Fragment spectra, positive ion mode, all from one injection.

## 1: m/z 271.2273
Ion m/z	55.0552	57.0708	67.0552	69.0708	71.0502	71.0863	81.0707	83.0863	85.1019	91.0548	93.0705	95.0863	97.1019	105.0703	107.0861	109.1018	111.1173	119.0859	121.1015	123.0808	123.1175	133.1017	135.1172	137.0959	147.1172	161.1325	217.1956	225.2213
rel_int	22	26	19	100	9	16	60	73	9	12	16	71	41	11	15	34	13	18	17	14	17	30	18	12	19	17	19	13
assignment	C4H7+	C4H9+	C5H7+	C5H9+	C4H7O+	C5H11+	C6H9+	C6H11+	C6H13+	C7H7+	C7H9+	C7H11+	C7H13+	-	C8H11+	C8H13+	C8H15+	-	C9H13+	C8H11O+	C9H15+	-	C10H15+	-	-	-	-	-
Annotation: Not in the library, but it fragments like FA 16:1 offset by +15.9949 = +O. Ion C16H31O3+, neutral C16H30O3. Likely change: an extra oxygen (hydroxylated or oxidized form). The scaffold is a hypothesis. Observed at 34.1 min.

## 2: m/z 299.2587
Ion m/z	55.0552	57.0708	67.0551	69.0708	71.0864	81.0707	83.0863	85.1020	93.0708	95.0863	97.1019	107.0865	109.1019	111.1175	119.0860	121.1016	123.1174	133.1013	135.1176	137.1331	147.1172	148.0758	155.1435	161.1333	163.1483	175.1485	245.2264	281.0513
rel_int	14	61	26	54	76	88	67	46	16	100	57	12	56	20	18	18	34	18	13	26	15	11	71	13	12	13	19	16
assignment	C4H7+	C4H9+	C5H7+	C5H9+	C5H11+	C6H9+	C6H11+	C6H13+	C7H9+	C7H11+	C7H13+	C8H11+	C8H13+	C8H15+	C9H11+	C9H13+	C9H15+	C10H13+	C10H15+	C10H17+	C11H15+	-	C10H19O+	C12H17+	C12H19+	-	-	-
Annotation: Ion formula C18H35O3+; adduct and structure open. Observed at 33.7 min.

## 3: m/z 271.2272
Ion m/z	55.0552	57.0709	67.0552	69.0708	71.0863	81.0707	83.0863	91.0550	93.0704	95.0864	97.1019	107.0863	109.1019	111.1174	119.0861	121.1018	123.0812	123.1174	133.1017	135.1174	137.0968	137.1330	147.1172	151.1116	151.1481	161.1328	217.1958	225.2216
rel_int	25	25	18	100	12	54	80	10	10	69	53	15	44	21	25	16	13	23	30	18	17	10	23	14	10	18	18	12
assignment	C4H7+	C4H9+	C5H7+	C5H9+	C5H11+	C6H9+	C6H11+	C7H7+	C7H9+	C7H11+	C7H13+	C8H11+	C8H13+	C8H15+	-	C9H13+	C8H11O+	C9H15+	-	C10H15+	C9H13O+	C10H17+	-	-	-	-	-	-
Annotation: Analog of FA 16:1; mass difference +15.9949, +O. That gives C16H30O3 ([M+H]+). Probably an extra oxygen (hydroxylated or oxidized form); the site is not known. The formula is firmer than the structure. Observed at 34.1 min.

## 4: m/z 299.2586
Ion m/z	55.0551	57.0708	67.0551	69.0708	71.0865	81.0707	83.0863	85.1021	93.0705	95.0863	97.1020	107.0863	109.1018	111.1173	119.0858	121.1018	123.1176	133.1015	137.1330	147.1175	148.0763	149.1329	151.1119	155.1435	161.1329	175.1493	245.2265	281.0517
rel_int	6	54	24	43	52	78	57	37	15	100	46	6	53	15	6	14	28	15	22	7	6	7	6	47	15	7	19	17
assignment	C4H7+	C4H9+	C5H7+	C5H9+	C5H11+	C6H9+	C6H11+	C6H13+	C7H9+	C7H11+	C7H13+	C8H11+	C8H13+	C8H15+	C9H11+	C9H13+	C9H15+	C10H13+	C10H17+	C11H15+	-	C11H17+	C10H15O+	C10H19O+	C12H17+	-	-	-
Annotation: Ion formula C18H35O3+; adduct and structure open. Observed at 33.8 min.

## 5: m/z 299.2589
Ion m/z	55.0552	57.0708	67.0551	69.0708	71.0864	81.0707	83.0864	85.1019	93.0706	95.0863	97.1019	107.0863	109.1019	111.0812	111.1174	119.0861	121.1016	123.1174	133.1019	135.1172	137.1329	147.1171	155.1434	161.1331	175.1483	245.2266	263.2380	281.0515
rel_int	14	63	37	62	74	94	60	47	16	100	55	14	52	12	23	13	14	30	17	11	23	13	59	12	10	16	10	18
assignment	C4H7+	C4H9+	C5H7+	C5H9+	C5H11+	C6H9+	C6H11+	C6H13+	C7H9+	C7H11+	C7H13+	C8H11+	C8H13+	C7H11O+	C8H15+	C9H11+	C9H13+	C9H15+	C10H13+	C10H15+	C10H17+	C11H15+	C10H19O+	C12H17+	-	-	C18H31O+	-
Annotation: Ion formula C18H35O3+; adduct and structure open. Observed at 33.8 min.

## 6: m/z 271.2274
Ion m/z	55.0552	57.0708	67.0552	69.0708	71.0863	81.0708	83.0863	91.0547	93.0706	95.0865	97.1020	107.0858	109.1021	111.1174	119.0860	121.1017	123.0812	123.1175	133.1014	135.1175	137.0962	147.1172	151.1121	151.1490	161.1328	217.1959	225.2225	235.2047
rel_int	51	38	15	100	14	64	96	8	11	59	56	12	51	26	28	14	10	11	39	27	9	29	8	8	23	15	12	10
assignment	C4H7+	C4H9+	C5H7+	C5H9+	C5H11+	C6H9+	C6H11+	C7H7+	C7H9+	C7H11+	C7H13+	C8H11+	C8H13+	C8H15+	C9H11+	C9H13+	C8H11O+	C9H15+	C10H13+	C10H15+	C9H13O+	C11H15+	-	C11H19+	-	C16H25+	C15H29O+	-
Annotation: Ion formula C16H31O3+; adduct and structure open. Class: Fatty Acyls. Observed at 34.1 min.

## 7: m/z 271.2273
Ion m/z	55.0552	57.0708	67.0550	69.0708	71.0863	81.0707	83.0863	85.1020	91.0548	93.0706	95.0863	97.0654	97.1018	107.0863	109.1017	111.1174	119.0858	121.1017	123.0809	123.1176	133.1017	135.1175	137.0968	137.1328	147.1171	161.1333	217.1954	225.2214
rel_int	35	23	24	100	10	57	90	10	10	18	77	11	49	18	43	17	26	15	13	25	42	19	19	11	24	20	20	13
assignment	C4H7+	C4H9+	C5H7+	C5H9+	C5H11+	C6H9+	C6H11+	C6H13+	C7H7+	C7H9+	C7H11+	C6H9O+	C7H13+	C8H11+	C8H13+	C8H15+	-	C9H13+	C8H11O+	C9H15+	-	C10H15+	C9H13O+	C10H17+	-	-	-	-
Annotation: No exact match. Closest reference: FA 16:1 ([M+H]+ 255.2319), shifted by +15.9949 (+O). Formula C16H30O3, [M+H]+. Reads as an extra oxygen (hydroxylated or oxidized form). Treat the relationship as a lead only. Observed at 34.1 min.

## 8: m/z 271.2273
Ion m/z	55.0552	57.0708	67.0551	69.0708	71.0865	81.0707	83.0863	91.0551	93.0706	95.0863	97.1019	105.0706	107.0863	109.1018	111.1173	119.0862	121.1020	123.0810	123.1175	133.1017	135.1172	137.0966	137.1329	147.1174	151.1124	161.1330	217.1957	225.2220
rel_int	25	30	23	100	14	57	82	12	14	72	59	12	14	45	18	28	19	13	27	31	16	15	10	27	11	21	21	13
assignment	C4H7+	C4H9+	C5H7+	C5H9+	C5H11+	C6H9+	C6H11+	C7H7+	C7H9+	C7H11+	C7H13+	C8H9+	C8H11+	C8H13+	C8H15+	C9H11+	C9H13+	-	C9H15+	C10H13+	C10H15+	-	C10H17+	C11H15+	-	-	C16H25+	-
Annotation: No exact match. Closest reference: FA 18:2;O ([M+H]+ 297.2424), shifted by -26.0157 (-C2H2). That gives C16H30O3 ([M+H]+). Probably C2H2 fewer; the site is not known. The formula is firmer than the structure. Observed at 34.1 min.

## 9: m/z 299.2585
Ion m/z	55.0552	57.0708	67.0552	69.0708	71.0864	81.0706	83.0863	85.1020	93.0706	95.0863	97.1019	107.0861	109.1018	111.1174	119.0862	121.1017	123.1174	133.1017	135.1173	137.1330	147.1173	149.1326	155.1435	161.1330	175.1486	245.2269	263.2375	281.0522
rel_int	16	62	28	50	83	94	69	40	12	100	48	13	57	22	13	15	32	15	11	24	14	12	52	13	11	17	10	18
assignment	C4H7+	C4H9+	C5H7+	C5H9+	C5H11+	C6H9+	C6H11+	C6H13+	C7H9+	C7H11+	C7H13+	C8H11+	C8H13+	C8H15+	C9H11+	C9H13+	C9H15+	C10H13+	C10H15+	C10H17+	C11H15+	C11H17+	C10H19O+	C12H17+	-	C18H29+	C18H31O+	-
Annotation: C18H35O3+; most likely C18H34O3 as [M+H]+. No structure assigned. Observed at 33.8 min.
Ranked candidates for C18H34O3 [M+H]+: 9-Oxooctadecanoic acid, CCCCCCCCCC(=O)CCCCCCCC(=O)O (0.46); 10-Oxooctadecanoic acid, CCCCCCCCC(=O)CCCCCCCCC(=O)O (0.05); FA 18:1+1O, CCCCCCCCC1OC1CCCCCCCC(=O)O (0.04); not listed (0.45)

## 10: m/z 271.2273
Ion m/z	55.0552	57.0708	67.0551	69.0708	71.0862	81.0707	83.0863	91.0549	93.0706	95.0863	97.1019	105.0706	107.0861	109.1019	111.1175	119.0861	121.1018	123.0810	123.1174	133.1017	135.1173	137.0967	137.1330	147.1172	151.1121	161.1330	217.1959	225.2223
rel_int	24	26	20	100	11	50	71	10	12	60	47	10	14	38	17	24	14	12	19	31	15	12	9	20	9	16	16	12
assignment	C4H7+	C4H9+	C5H7+	C5H9+	C5H11+	C6H9+	C6H11+	C7H7+	C7H9+	C7H11+	C7H13+	C8H9+	C8H11+	C8H13+	-	C9H11+	C9H13+	C8H11O+	C9H15+	C10H13+	C10H15+	C9H13O+	C10H17+	C11H15+	-	-	C16H25+	-
Annotation: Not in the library, but it fragments like Nephrosteranic acid (CCCCCCCCCCCC1OC(=O)C(C)C1C(=O)O) offset by -27.9949 = -CO. Ion C16H31O3+, neutral C16H30O3. The link is tentative. Observed at 34.1 min.

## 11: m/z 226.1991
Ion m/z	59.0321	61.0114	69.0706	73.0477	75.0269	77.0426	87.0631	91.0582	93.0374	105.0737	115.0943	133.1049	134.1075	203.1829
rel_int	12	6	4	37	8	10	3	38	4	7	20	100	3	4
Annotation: Unknown. Observed at 33.9 min.

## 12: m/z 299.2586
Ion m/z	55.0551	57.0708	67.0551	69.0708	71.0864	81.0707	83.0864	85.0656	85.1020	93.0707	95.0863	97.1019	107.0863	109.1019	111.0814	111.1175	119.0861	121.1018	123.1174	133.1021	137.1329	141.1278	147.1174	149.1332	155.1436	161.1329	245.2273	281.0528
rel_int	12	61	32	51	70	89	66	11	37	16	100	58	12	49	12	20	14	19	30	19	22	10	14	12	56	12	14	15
assignment	C4H7+	C4H9+	C5H7+	C5H9+	C5H11+	C6H9+	C6H11+	C5H9O+	C6H13+	C7H9+	C7H11+	C7H13+	C8H11+	C8H13+	C7H11O+	C8H15+	C9H11+	C9H13+	C9H15+	C10H13+	C10H17+	C9H17O+	C11H15+	C11H17+	C10H19O+	C12H17+	C18H29+	-
Annotation: Ion formula C18H35O3+; adduct and structure open. Class: Fatty Acyls. Observed at 33.8 min.

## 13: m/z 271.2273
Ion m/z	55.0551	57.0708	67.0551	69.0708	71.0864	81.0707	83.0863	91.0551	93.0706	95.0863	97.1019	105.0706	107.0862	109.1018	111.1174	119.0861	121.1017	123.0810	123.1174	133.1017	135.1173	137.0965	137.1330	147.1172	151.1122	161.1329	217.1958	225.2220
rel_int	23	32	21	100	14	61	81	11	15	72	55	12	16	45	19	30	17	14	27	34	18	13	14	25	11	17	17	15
assignment	C4H7+	C4H9+	C5H7+	C5H9+	C5H11+	C6H9+	C6H11+	C7H7+	C7H9+	C7H11+	C7H13+	C8H9+	C8H11+	C8H13+	C8H15+	C9H11+	C9H13+	C8H11O+	C9H15+	C10H13+	C10H15+	C9H13O+	C10H17+	C11H15+	-	-	C16H25+	C15H29O+
Annotation: Ion formula C16H31O3+; adduct and structure open. Observed at 34.0 min.

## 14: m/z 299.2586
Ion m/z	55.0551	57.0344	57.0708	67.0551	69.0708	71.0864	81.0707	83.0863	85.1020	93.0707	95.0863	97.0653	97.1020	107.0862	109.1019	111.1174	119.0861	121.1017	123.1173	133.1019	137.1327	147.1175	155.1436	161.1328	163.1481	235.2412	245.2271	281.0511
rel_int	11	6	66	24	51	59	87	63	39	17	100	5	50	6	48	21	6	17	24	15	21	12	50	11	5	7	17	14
assignment	C4H7+	C3H5O+	C4H9+	C5H7+	C5H9+	C5H11+	C6H9+	C6H11+	C6H13+	C7H9+	C7H11+	C6H9O+	C7H13+	C8H11+	C8H13+	C8H15+	C9H11+	C9H13+	C9H15+	C10H13+	C10H17+	C11H15+	C10H19O+	C12H17+	-	-	C18H29+	-
Annotation: Ion formula C18H35O3+; adduct and structure open. Class: Fatty Acyls. Observed at 33.8 min.

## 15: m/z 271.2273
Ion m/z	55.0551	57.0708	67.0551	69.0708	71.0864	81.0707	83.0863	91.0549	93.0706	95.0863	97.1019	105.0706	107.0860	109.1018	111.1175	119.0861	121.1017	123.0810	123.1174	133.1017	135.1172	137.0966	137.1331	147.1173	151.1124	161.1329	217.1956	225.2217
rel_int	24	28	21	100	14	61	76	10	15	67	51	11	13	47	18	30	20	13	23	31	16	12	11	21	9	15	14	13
assignment	C4H7+	C4H9+	C5H7+	C5H9+	C5H11+	C6H9+	C6H11+	C7H7+	C7H9+	C7H11+	C7H13+	C8H9+	C8H11+	C8H13+	C8H15+	C9H11+	C9H13+	C8H11O+	C9H15+	C10H13+	C10H15+	C9H13O+	C10H17+	C11H15+	-	-	C16H25+	C15H29O+
Annotation: Best ion formula, uncertain: C16H31O3+. Observed at 34.0 min.

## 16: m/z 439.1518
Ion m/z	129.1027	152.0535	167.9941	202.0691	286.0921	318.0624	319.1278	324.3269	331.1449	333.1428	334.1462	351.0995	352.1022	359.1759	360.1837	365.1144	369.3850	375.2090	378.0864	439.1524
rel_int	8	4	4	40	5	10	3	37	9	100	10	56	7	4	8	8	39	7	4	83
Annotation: No confident match or formula. Observed at 33.9 min.

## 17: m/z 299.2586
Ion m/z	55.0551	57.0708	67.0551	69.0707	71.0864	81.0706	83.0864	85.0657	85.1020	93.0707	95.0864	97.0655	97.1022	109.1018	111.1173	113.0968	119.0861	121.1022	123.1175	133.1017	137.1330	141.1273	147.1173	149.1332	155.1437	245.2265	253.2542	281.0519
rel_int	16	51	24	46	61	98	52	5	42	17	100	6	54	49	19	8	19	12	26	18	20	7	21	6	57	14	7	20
assignment	C4H7+	C4H9+	C5H7+	C5H9+	C5H11+	C6H9+	C6H11+	C5H9O+	C6H13+	C7H9+	C7H11+	C6H9O+	C7H13+	C8H13+	C8H15+	C7H13O+	C9H11+	C9H13+	C9H15+	C10H13+	C10H17+	-	C11H15+	C11H17+	C10H19O+	-	C17H33O+	-
Annotation: C18H35O3+; most likely C18H34O3 as [M+H]+. No structure assigned. Observed at 33.8 min.
Ranked candidates for C18H34O3 [M+H]+: 9-Oxooctadecanoic acid, CCCCCCCCCC(=O)CCCCCCCC(=O)O (0.46); 10-Oxooctadecanoic acid, CCCCCCCCC(=O)CCCCCCCCC(=O)O (0.05); FA 18:1+1O, CCCCCCCCC1OC1CCCCCCCC(=O)O (0.04); not listed (0.45)

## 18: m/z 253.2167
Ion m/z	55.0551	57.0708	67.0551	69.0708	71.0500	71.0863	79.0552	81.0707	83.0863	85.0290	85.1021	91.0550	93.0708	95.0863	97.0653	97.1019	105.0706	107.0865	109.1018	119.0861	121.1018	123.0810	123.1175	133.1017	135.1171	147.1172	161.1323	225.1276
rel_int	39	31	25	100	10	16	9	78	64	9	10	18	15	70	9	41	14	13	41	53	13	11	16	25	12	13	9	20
assignment	C4H7+	C4H9+	C5H7+	C5H9+	C4H7O+	C5H11+	C6H7+	C6H9+	C6H11+	C4H5O2+	C6H13+	C7H7+	C7H9+	C7H11+	C6H9O+	C7H13+	C8H9+	C8H11+	C8H13+	C9H11+	C9H13+	C8H11O+	C9H15+	C10H13+	C10H15+	-	-	-
Annotation: Ion formula C16H29O2+; adduct and structure open. Class: Fatty Acyls. Observed at 34.1 min.

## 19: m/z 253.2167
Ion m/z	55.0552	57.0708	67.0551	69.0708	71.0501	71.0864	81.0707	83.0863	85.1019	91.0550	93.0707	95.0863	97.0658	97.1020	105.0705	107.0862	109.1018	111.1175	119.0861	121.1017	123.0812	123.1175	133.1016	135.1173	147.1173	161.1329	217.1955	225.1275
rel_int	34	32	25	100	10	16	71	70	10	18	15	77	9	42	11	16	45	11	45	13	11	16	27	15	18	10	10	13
assignment	C4H7+	C4H9+	C5H7+	C5H9+	C4H7O+	C5H11+	C6H9+	C6H11+	C6H13+	C7H7+	C7H9+	C7H11+	C6H9O+	C7H13+	C8H9+	C8H11+	C8H13+	C8H15+	C9H11+	C9H13+	C8H11O+	C9H15+	C10H13+	C10H15+	-	-	C16H25+	-
Annotation: Ion formula C16H29O2+; adduct and structure open. Observed at 34.1 min.

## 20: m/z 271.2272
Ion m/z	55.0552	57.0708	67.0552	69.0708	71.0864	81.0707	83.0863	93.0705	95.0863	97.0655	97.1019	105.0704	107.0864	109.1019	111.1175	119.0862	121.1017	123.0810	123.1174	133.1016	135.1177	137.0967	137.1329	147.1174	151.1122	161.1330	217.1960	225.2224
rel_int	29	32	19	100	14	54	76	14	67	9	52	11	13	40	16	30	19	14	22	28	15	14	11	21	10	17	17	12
assignment	C4H7+	C4H9+	C5H7+	C5H9+	C5H11+	C6H9+	C6H11+	C7H9+	C7H11+	C6H9O+	C7H13+	-	C8H11+	C8H13+	C8H15+	-	C9H13+	C8H11O+	C9H15+	-	C10H15+	C9H13O+	C10H17+	-	-	-	-	-
Annotation: Level 3: related to FA 16:1, with +O (+15.9949 Da). Formula C16H30O3, [M+H]+. Most simply an extra oxygen (hydroxylated or oxidized form), position undetermined. The scaffold is a hypothesis. Observed at 34.0 min.

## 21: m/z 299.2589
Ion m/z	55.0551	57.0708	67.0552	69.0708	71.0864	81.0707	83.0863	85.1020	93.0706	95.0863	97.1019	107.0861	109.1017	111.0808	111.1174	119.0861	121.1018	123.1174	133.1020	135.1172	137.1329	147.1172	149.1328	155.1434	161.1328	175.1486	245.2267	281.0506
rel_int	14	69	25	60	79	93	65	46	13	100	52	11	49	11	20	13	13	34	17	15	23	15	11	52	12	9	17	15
assignment	C4H7+	C4H9+	C5H7+	C5H9+	C5H11+	C6H9+	C6H11+	C6H13+	C7H9+	C7H11+	C7H13+	C8H11+	C8H13+	C7H11O+	C8H15+	C9H11+	C9H13+	C9H15+	C10H13+	C10H15+	C10H17+	C11H15+	C11H17+	C10H19O+	C12H17+	-	C18H29+	-
Annotation: C18H35O3+; most likely C18H34O3 as [M+H]+. No structure assigned. Class: Fatty Acyls. Observed at 33.8 min.
Ranked candidates for C18H34O3 [M+H]+: 9-Oxooctadecanoic acid, CCCCCCCCCC(=O)CCCCCCCC(=O)O (0.46); 10-Oxooctadecanoic acid, CCCCCCCCC(=O)CCCCCCCCC(=O)O (0.05); FA 18:1+1O, CCCCCCCCC1OC1CCCCCCCC(=O)O (0.04); not listed (0.45)

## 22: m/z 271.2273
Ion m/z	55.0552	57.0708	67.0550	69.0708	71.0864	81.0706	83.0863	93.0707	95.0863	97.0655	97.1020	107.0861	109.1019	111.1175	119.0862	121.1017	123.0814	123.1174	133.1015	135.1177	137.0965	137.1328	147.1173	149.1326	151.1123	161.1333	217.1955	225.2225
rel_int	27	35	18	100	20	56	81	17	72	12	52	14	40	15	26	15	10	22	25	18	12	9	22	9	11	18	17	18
assignment	C4H7+	C4H9+	C5H7+	C5H9+	C5H11+	C6H9+	C6H11+	C7H9+	C7H11+	C6H9O+	C7H13+	C8H11+	C8H13+	C8H15+	C9H11+	C9H13+	C8H11O+	C9H15+	C10H13+	C10H15+	C9H13O+	C10H17+	C11H15+	C11H17+	-	-	C16H25+	C15H29O+
Annotation: Ion formula C16H31O3+; adduct and structure open. Observed at 34.0 min.

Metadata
Method: hydroxyl derivatization
Run type: blank
Title: MetFish: A Metabolomics Platform for Studying Microbial Communities in Chemically Extreme Environments
